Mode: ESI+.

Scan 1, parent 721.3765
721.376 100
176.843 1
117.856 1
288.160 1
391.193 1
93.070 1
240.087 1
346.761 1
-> Unassigned. CE 27.5.

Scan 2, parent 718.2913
131.049 100 C9H7O+
161.060 71 C10H9O2+
163.075 54 C10H11O2+
103.055 39 C8H7+
137.060 30 C8H9O2+
105.070 21 C8H9+
119.049 20 C8H7O+
133.065 19 C9H9O+
179.070 18 C10H11O3+
311.128 14 C19H19O4+
91.055 13 C7H7+
151.075 11 C9H11O2+
187.075 10 C12H11O2+
147.044 9 C9H7O2+
133.029 9 C8H5O2+
175.075 8 C11H11O2+
85.029 6 C4H5O2+
115.055 4 C9H7+
251.107 4 C17H15O2+
217.086 4
132.052 4
165.055 3
-> Likely formula C32H44O17 ([M+NH4]+, ion C32H48NO17+). (p = 0.99). CE 27.5.
Structure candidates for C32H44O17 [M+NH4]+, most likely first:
- COc1cc(C=CCOC2OC(CO)C(O)C(O)C2O)ccc1OC(CO)C(O)c1ccc(OC2OC(CO)C(O)C(O)C2O)c(OC)c1: 14%
- COc1cc(C=CCO)ccc1OC(CO)C(OC1OC(CO)C(O)C(O)C1O)c1ccc(OC2OC(CO)C(O)C(O)C2O)c(OC)c1 (in silico): 3%
- not listed: 83%

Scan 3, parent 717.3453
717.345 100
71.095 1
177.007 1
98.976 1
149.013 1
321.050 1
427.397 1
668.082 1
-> No annotation. CE 27.5.

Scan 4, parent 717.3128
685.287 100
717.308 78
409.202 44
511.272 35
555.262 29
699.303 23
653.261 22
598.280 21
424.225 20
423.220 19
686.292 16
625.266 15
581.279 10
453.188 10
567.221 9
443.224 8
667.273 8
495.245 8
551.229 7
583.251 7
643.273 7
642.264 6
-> Unknown. CE 27.5.

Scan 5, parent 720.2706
207.065 100 C11H11O4+
181.050 69 C9H9O4+
179.070 32 C10H11O3+
333.133 30 C18H21O6+
361.128 25 C19H21O7+
137.060 23 C8H9O2+
379.139 21 C19H23O8+
167.070 12 C9H11O3+
301.107 9 C17H17O5+
331.118 9 C18H19O6+
121.065 5 C8H9O+
85.029 5 C4H5O2+
181.084 5
208.069 5
91.055 5 C7H7+
151.075 4 C9H11O2+
241.086 4 C15H13O3+
161.060 4 C10H9O2+
313.106 4
273.112 4
269.081 4
153.055 3
-> Likely formula C31H42O18 ([M+NH4]+, ion C31H46NO18+). (p = 0.99). CE 27.5.

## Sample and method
Source given for the study: Platycodon grandiflorus
Acquired on: Q Exactive
Study: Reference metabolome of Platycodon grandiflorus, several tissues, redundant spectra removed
